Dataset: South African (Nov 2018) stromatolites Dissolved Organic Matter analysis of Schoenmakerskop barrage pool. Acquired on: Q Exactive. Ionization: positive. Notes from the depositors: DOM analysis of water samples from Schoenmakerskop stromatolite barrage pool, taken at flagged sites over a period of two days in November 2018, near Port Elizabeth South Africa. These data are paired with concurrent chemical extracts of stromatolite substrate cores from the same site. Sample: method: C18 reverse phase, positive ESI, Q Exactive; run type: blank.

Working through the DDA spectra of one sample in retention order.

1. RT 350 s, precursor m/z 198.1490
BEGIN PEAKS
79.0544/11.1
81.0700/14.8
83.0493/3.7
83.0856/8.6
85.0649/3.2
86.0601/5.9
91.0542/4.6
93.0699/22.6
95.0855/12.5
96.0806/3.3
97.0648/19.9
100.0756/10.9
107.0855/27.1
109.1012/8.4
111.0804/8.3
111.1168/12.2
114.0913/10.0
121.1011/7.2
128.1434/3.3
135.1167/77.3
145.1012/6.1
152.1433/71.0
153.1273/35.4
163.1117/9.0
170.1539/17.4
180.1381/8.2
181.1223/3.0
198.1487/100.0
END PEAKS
The ion is C11H20NO2+. (p = 1.00).
Annotated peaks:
79.0544 = C6H7+
81.0700 = C6H9+
83.0493 = C5H7O+
83.0856 = C6H11+
85.0649 = C5H9O+
86.0601 = C4H8NO+
91.0542 = C7H7+
93.0699 = C7H9+
95.0855 = C7H11+
96.0806 = C6H10N+
97.0648 = C6H9O+
100.0756 = C5H10NO+ (C6H10O lost)
107.0855 = C8H11+ (C3H9NO2 lost)
109.1012 = C8H13+ (C3H7NO2 lost)
111.0804 = C7H11O+ (C4H9NO lost)
111.1168 = C8H15+ (C3H5NO2 lost)
114.0913 = C6H12NO+ (C5H8O lost)
121.1011 = C9H13+ (C2H7NO2 lost)
128.1434 = C8H18N+ (C3H2O2 lost)
135.1167 = C10H15+ (CH5NO2 lost)
145.1012 = C11H13+ (2 H2O + NH3 lost)
152.1433 = C10H18N+ (CH2O2 lost)
153.1273 = C10H17O+ (CH3NO lost)
163.1117 = C11H15O+ (H2O + NH3 lost)
170.1539 = C10H20NO+ (CO lost)
180.1381 = C11H18NO+ (H2O lost)
198.1487 = precursor

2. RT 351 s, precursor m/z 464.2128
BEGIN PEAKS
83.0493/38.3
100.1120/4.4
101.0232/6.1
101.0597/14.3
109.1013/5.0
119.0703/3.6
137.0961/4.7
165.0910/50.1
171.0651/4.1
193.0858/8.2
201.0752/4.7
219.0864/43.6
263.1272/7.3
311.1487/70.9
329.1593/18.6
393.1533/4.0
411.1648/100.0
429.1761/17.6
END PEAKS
C20H34NO11+; most likely C20H30O11 as [M+NH4]+. No structure assigned. (p = 0.98).
Annotated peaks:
83.0493 = C5H7O+
101.0232 = C4H5O3+
101.0597 = C5H9O2+
109.1013 = C8H13+
137.0961 = C9H13O+
165.0910 = C10H13O2+
171.0651 = C8H11O4+
193.0858 = C11H13O3+
201.0752 = C9H13O5+
219.0864 = C9H15O6+
311.1487 = C16H23O6+
329.1593 = C16H25O7+
393.1533 = C20H25O8+ (H9NO3 lost)
411.1648 = C20H27O9+ (2 H2O + NH3 lost)
429.1761 = C20H29O10+ (H2O + NH3 lost)

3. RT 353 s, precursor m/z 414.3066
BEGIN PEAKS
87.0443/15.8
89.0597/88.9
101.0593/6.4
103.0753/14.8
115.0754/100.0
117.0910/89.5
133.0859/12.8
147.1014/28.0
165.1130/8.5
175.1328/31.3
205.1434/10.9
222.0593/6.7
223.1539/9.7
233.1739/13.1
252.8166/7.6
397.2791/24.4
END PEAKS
C19H44NO8+; most likely C19H40O8 as [M+NH4]+. No structure assigned. (p = 0.98).
Candidates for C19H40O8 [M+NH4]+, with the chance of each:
CC(CO)OCC(C)OCC(C)OCC(C)OCC(C)OCCOCCO (in silico): 12%
COCC(O)COC(C)COC(C)COC(C)COC(C)COC(C)CO: 5%
OCCCOCCCOCCCOCCCOCCCOCCOCCO (in silico): 3%
none of these: 80%
Annotated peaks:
87.0443 = C4H7O2+
89.0597 = C4H9O2+
101.0593 = C5H9O2+
103.0753 = C5H11O2+
115.0754 = C6H11O2+
117.0910 = C6H13O2+
133.0859 = C6H13O3+
147.1014 = C7H15O3+
165.1130 = C7H17O4+
175.1328 = C9H19O3+
205.1434 = C10H21O4+
223.1539 = C10H23O5+
397.2791 = C19H41O8+ (NH3 lost)

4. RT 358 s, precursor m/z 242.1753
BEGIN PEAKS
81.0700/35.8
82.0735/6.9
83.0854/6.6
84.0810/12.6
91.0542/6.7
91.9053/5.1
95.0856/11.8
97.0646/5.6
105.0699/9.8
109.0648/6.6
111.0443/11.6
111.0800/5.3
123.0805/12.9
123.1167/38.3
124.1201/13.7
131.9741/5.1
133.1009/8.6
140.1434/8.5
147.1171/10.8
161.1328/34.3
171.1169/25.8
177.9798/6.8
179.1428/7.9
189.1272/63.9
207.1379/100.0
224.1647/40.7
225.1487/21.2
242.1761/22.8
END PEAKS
The ion is C13H24NO3+. (p = 0.99).
Annotated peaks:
81.0700 = C6H9+
83.0854 = C6H11+
84.0810 = C5H10N+
91.0542 = C7H7+
95.0856 = C7H11+
97.0646 = C6H9O+
105.0699 = C8H9+
109.0648 = C7H9O+
111.0443 = C6H7O2+
111.0800 = C7H11O+
123.0805 = C8H11O+
123.1167 = C9H15+
133.1009 = C10H13+
140.1434 = C9H18N+
147.1171 = C11H15+ (C2H9NO3 lost)
161.1328 = C12H17+ (CH7NO3 lost)
171.1169 = C13H15+ (H9NO3 lost)
179.1428 = C12H19O+ (CH5NO2 lost)
189.1272 = C13H17O+ (2 H2O + NH3 lost)
207.1379 = C13H19O2+ (H2O + NH3 lost)
224.1647 = C13H22NO2+ (H2O lost)
225.1487 = C13H21O3+ (NH3 lost)
242.1761 = precursor

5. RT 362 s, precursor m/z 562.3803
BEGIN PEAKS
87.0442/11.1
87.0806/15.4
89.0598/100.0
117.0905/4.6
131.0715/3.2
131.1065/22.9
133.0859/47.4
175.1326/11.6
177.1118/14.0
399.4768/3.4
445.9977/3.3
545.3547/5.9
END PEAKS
C25H56NO12+; most likely C25H52O12 as [M+NH4]+. No structure assigned. Likely class: Organooxygen compounds. (p = 0.99).
Candidates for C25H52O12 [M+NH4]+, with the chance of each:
CCCOCCOCCOCCOCCOCCOCCOCCOCCOCCOCCOCCO: 43%
CC(C)OCCOCCOCCOCCOCCOCCOCCOCCOCCOCCOCCO: 24%
none of these: 33%
Annotated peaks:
87.0442 = C4H7O2+
87.0806 = C5H11O+
89.0598 = C4H9O2+
117.0905 = C6H13O2+
131.1065 = C7H15O2+
133.0859 = C6H13O3+
175.1326 = C9H19O3+
177.1118 = C8H17O4+
545.3547 = C25H53O12+ (NH3 lost)

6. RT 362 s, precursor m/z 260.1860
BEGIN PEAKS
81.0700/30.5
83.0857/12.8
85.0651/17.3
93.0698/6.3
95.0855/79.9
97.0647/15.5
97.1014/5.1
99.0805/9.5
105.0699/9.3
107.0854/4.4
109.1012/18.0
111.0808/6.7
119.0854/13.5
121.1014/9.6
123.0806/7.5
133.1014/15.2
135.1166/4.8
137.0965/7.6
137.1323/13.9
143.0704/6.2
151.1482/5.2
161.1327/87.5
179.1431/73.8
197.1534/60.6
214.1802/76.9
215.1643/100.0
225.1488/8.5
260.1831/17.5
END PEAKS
The ion is C13H26NO4+. (p = 0.99).
Annotated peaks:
81.0700 = C6H9+
83.0857 = C6H11+
85.0651 = C5H9O+
93.0698 = C7H9+
95.0855 = C7H11+
97.0647 = C6H9O+
97.1014 = C7H13+
99.0805 = C6H11O+
105.0699 = C8H9+
107.0854 = C8H11+
109.1012 = C8H13+
111.0808 = C7H11O+
119.0854 = C9H11+
121.1014 = C9H13+
123.0806 = C8H11O+
133.1014 = C10H13+
135.1166 = C10H15+
137.0965 = C9H13O+
137.1323 = C10H17+
143.0704 = C7H11O3+
151.1482 = C11H19+
161.1327 = C12H17+ (CH9NO4 lost)
179.1431 = C12H19O+ (CH7NO3 lost)
197.1534 = C12H21O2+ (CH5NO2 lost)
214.1802 = C12H24NO2+ (CH2O2 lost)
215.1643 = C12H23O3+ (CH3NO lost)
225.1488 = C13H21O3+ (H2O + NH3 lost)
260.1831 = precursor

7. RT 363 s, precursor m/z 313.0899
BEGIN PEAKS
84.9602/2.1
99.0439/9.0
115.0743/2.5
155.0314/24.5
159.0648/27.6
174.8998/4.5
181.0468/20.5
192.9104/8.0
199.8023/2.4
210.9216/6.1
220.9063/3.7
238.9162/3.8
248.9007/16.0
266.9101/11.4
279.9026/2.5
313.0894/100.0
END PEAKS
C12H18NaO8+; most likely C12H18O8 as [M+Na]+. No structure assigned. (p = 0.99).
Candidates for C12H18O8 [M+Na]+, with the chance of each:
COC(=O)CCC(=O)OCCOC(=O)CCC(=O)OC: 17%
2,3-diacetyloxypropyl 2-acetyloxypropanoate, CC(=O)OCC(COC(=O)C(C)OC(C)=O)OC(C)=O: 6%
2-(2-acetyloxypropanoyloxy)ethyl 2-acetyloxypropanoate, CC(=O)OC(C)C(=O)OCCOC(=O)C(C)OC(C)=O: 6%
none of these: 71%
Annotated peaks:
99.0439 = C5H7O2+
155.0314 = C5H8NaO4+
159.0648 = C7H11O4+
181.0468 = C7H10NaO4+
313.0894 = precursor

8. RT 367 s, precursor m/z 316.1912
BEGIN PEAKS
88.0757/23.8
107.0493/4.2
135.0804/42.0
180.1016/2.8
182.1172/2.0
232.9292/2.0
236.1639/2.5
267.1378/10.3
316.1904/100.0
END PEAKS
C19H26NO3+; most likely C19H25NO3 as [M+H]+. No structure assigned. (p = 0.98).
Candidates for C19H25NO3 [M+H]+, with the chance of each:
CNCC(O)COc1ccc(C(C)(C)c2ccc(O)cc2)cc1 (in silico): 21%
none of these: 79%
Annotated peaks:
88.0757 = C4H10NO+
107.0493 = C7H7O+
135.0804 = C9H11O+
180.1016 = C10H14NO2+
182.1172 = C10H16NO2+
236.1639 = C14H22NO2+ (C5H4O lost)
267.1378 = C18H19O2+ (CH7NO lost)
316.1904 = precursor

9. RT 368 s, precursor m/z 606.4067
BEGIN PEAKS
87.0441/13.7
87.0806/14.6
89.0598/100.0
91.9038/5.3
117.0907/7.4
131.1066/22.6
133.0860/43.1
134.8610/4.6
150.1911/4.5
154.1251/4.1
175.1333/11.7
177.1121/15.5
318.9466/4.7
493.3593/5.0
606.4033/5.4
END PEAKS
C27H60NO13+; most likely C27H56O13 as [M+NH4]+. No structure assigned. Likely class: Organooxygen compounds. (p = 0.98).
Candidates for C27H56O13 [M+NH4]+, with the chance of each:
CCCOCCOCCOCCOCCOCCOCCOCCOCCOCCOCCOCCOCCO: 28%
CC(C)OCCOCCOCCOCCOCCOCCOCCOCCOCCOCCOCCOCCO: 24%
none of these: 48%
Annotated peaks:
87.0441 = C4H7O2+
87.0806 = C5H11O+
89.0598 = C4H9O2+
117.0907 = C6H13O2+
131.1066 = C7H15O2+
133.0860 = C6H13O3+
175.1333 = C9H19O3+
177.1121 = C8H17O4+
606.4033 = precursor

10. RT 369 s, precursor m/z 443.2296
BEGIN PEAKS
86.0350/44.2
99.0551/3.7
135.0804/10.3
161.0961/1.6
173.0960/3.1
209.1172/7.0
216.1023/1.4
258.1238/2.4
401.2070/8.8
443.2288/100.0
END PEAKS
C23H31N4O5+; most likely C23H30N4O5 as [M+H]+. No structure assigned. (p = 0.97).
Annotated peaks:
99.0551 = C4H7N2O+
135.0804 = C9H11O+
173.0960 = C12H13O+
209.1172 = C12H17O3+
258.1238 = C14H16N3O2+
401.2070 = C22H29N2O5+ (CH2N2 lost)
443.2288 = precursor

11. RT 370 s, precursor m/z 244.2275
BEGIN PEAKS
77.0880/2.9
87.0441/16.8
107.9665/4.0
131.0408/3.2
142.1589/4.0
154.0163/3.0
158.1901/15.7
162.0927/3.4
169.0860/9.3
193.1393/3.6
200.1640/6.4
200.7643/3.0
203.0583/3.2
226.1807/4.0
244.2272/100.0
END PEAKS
C14H30NO2+; most likely C14H29NO2 as [M+H]+. No structure assigned. (p = 0.93).
Candidates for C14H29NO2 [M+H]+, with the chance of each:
4-(decylamino)butanoic acid, CCCCCCCCCCNCCCC(=O)O (in silico): 10%
none of these: 90%
Annotated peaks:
87.0441 = C4H7O2+
142.1589 = C9H20N+
158.1901 = C10H24N+ (C4H6O2 lost)
200.1640 = C11H22NO2+ (C3H8 lost)
244.2272 = precursor

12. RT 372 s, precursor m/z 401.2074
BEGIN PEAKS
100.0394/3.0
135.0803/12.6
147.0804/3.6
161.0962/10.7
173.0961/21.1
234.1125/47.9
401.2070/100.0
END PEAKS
Best ion formula, uncertain: C22H29N2O5+. (p = 0.88).
Annotated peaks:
100.0394 = C4H6NO2+
135.0803 = C9H11O+
147.0804 = C10H11O+
161.0962 = C11H13O+
173.0961 = C12H13O+
234.1125 = C13H16NO3+
401.2070 = precursor

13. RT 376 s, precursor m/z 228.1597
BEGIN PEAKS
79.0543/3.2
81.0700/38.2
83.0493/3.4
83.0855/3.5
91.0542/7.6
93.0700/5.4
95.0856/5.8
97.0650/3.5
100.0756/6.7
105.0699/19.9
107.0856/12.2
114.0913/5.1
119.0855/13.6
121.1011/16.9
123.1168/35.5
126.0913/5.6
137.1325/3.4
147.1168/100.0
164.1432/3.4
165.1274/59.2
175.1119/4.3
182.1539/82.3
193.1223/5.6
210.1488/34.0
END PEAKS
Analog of FA 12:2;O2; mass difference -0.9840, +HN -O. 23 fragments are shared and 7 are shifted. So [M+H]+ of C12H21NO3. The link is tentative.
Annotated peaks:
79.0543 = C6H7+
81.0700 = C6H9+
83.0493 = C5H7O+
83.0855 = C6H11+
91.0542 = C7H7+
93.0700 = C7H9+
95.0856 = C7H11+
97.0650 = C6H9O+
100.0756 = C5H10NO+
105.0699 = C8H9+
107.0856 = C8H11+
119.0855 = C9H11+
121.1011 = C9H13+
123.1168 = C9H15+
126.0913 = C7H12NO+
137.1325 = C10H17+ (C2H5NO3 lost)
147.1168 = C11H15+ (CH7NO3 lost)
164.1432 = C11H18N+ (CH2O2 + H2O lost)
165.1274 = C11H17O+ (CH5NO2 lost)
175.1119 = C12H15O+ (2 H2O + NH3 lost)
182.1539 = C11H20NO+ (CH2O2 lost)
193.1223 = C12H17O2+ (H2O + NH3 lost)

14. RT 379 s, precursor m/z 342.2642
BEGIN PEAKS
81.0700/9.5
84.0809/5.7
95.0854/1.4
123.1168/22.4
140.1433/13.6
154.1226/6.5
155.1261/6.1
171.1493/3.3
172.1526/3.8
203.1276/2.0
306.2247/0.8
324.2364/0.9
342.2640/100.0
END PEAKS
The ion is C19H36NO4+. (p = 1.00).
Annotated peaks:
81.0700 = C6H9+
84.0809 = C5H10N+
95.0854 = C7H11+
123.1168 = C9H15+
140.1433 = C9H18N+
154.1226 = C9H16NO+
203.1276 = C10H19O4+
342.2640 = precursor

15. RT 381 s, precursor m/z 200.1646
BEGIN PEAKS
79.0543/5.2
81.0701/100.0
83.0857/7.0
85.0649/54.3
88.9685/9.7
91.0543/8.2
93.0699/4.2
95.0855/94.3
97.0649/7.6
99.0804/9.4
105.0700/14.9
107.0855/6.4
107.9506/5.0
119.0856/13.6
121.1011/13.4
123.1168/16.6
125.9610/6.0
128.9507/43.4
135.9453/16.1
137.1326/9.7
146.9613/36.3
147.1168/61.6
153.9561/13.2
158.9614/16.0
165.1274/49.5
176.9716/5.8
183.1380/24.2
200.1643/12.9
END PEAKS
The ion is C11H22NO2+. (p = 0.96).
Annotated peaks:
79.0543 = C6H7+
81.0701 = C6H9+
83.0857 = C6H11+
85.0649 = C5H9O+
91.0543 = C7H7+
93.0699 = C7H9+
95.0855 = C7H11+
97.0649 = C6H9O+
99.0804 = C6H11O+
105.0700 = C8H9+ (C3H13NO2 lost)
107.0855 = C8H11+ (C3H11NO2 lost)
119.0856 = C9H11+ (C2H11NO2 lost)
121.1011 = C9H13+ (C2H9NO2 lost)
123.1168 = C9H15+ (C2H7NO2 lost)
137.1326 = C10H17+ (CH5NO2 lost)
147.1168 = C11H15+ (2 H2O + NH3 lost)
165.1274 = C11H17O+ (H2O + NH3 lost)
183.1380 = C11H19O2+ (NH3 lost)
200.1643 = precursor

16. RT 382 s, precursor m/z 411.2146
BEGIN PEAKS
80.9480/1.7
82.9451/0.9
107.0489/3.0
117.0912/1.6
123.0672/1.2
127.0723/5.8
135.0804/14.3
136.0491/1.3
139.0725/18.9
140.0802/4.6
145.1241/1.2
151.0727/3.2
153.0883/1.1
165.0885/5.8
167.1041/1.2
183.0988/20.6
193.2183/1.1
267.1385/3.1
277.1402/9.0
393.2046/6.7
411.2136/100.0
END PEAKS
C21H27N6O3+; most likely C21H26N6O3 as [M+H]+. No structure assigned. Likely class: Benzene and substituted derivatives. (p = 0.91).
Candidates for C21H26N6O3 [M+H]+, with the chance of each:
CC(C)(c1ccc(O)cc1)c1ccc(OCC(O)CNc2nc(N)nc(N)n2)cc1 (in silico): 21%
none of these: 79%
Annotated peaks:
107.0489 = C7H7O+
117.0912 = C6H13O2+
123.0672 = C5H7N4+
135.0804 = C9H11O+
165.0885 = C6H9N6+
167.1041 = C6H11N6+
183.0988 = C6H11N6O+
277.1402 = C12H17N6O2+
393.2046 = C21H25N6O2+ (H2O lost)
411.2136 = precursor

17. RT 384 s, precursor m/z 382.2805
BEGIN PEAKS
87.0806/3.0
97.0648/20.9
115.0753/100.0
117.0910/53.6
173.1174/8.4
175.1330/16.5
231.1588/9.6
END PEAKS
C18H40NO7+; most likely C18H36O7 as [M+NH4]+. No structure assigned. Likely class: Organooxygen compounds. (p = 0.99).
Candidates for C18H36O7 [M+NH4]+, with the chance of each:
CC(O)COC(C)COC(C)COC(C)COC(C)COCC1CO1 (in silico): 7%
CC(O)COC(C)COCC(C)OCC(C)OCC1COC(C)(C)O1: 4%
CC(=O)COCC(C)OCC(C)OCC(C)OCC(C)OCC(C)O (in silico): 3%
none of these: 86%
Annotated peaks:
97.0648 = C6H9O+
115.0753 = C6H11O2+
117.0910 = C6H13O2+
173.1174 = C9H17O3+
175.1330 = C9H19O3+

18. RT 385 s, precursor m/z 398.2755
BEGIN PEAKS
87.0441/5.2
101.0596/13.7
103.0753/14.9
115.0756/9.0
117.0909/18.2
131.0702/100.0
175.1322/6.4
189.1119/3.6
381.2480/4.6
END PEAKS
C18H40NO8+; most likely C18H36O8 as [M+NH4]+. No structure assigned. Likely class: Organooxygen compounds. (p = 0.95).
Candidates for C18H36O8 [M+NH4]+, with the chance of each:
CC(O)COC(C)COC(C)COC(C)COC(C)COC(C)C(=O)O (in silico): 14%
CC(O)COC(C)COC(C)COC(C)C(=O)OC(C)COC(C)CO: 5%
none of these: 81%
Annotated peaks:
87.0441 = C4H7O2+
101.0596 = C5H9O2+
103.0753 = C5H11O2+
115.0756 = C6H11O2+
117.0909 = C6H13O2+
131.0702 = C6H11O3+
175.1322 = C9H19O3+
381.2480 = C18H37O8+ (NH3 lost)

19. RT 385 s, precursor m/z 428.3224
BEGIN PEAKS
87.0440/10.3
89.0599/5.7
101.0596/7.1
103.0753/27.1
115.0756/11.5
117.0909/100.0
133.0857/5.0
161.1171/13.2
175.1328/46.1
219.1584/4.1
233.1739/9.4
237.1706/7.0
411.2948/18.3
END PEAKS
C20H46NO8+; most likely C20H42O8 as [M+NH4]+. No structure assigned. Likely class: Glycerolipids. (p = 0.95).
Annotated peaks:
87.0440 = C4H7O2+
89.0599 = C4H9O2+
101.0596 = C5H9O2+
103.0753 = C5H11O2+
115.0756 = C6H11O2+
117.0909 = C6H13O2+
133.0857 = C6H13O3+
161.1171 = C8H17O3+
175.1328 = C9H19O3+
219.1584 = C11H23O4+
233.1739 = C12H25O4+
411.2948 = C20H43O8+ (NH3 lost)

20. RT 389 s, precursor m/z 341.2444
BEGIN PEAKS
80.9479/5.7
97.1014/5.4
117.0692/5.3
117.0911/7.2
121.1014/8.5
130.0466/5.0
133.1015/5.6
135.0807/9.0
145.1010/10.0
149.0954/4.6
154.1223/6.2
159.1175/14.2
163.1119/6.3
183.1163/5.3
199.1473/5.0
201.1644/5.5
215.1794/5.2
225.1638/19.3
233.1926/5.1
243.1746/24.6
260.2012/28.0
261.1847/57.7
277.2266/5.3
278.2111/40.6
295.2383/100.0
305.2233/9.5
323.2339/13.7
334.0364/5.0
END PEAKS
The ion is C18H33N2O4+. (p = 0.99).
Annotated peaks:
97.1014 = C7H13+
117.0692 = C9H9+
117.0911 = C6H13O2+
121.1014 = C9H13+
133.1015 = C10H13+
135.0807 = C9H11O+
145.1010 = C11H13+
149.0954 = C10H13O+
154.1223 = C9H16NO+
159.1175 = C12H15+
163.1119 = C11H15O+
183.1163 = C14H15+
199.1473 = C15H19+
201.1644 = C15H21+
215.1794 = C16H23+
225.1638 = C17H21+
243.1746 = C17H23O+ (CH10N2O3 lost)
260.2012 = C17H26NO+ (CH7NO3 lost)
261.1847 = C17H25O2+ (CH8N2O2 lost)
277.2266 = C17H29N2O+ (CH2O2 + H2O lost)
278.2111 = C17H28NO2+ (CH5NO2 lost)
295.2383 = C17H31N2O2+ (CH2O2 lost)
305.2233 = C18H29N2O2+ (2 H2O lost)
323.2339 = C18H31N2O3+ (H2O lost)

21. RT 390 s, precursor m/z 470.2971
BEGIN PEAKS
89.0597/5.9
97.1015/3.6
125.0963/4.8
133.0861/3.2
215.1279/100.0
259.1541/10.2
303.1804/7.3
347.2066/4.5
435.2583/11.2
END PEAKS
C21H44NO10+; most likely C21H40O10 as [M+NH4]+. No structure assigned. (p = 0.98).
Candidates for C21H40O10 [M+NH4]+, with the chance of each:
O=C(O)CCCCCCCC(=O)OCCOCCOCCOCCOCCOCCO (in silico): 21%
none of these: 79%
Annotated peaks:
89.0597 = C4H9O2+
125.0963 = C8H13O+
215.1279 = C11H19O4+
435.2583 = C21H39O9+ (H2O + NH3 lost)

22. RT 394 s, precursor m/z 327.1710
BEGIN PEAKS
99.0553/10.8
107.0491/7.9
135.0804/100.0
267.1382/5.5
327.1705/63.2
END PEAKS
C19H23N2O3+; most likely C19H22N2O3 as [M+H]+. No structure assigned. Likely class: Benzene and substituted derivatives. (p = 0.94).
Candidates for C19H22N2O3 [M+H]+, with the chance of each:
CC(C)(c1ccc(O)cc1)c1ccc(OCC2CN=C(N)O2)cc1 (in silico): 20%
none of these: 80%
Annotated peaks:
99.0553 = C4H7N2O+
107.0491 = C7H7O+
135.0804 = C9H11O+
267.1382 = C18H19O2+ (CH4N2O lost)
327.1705 = precursor
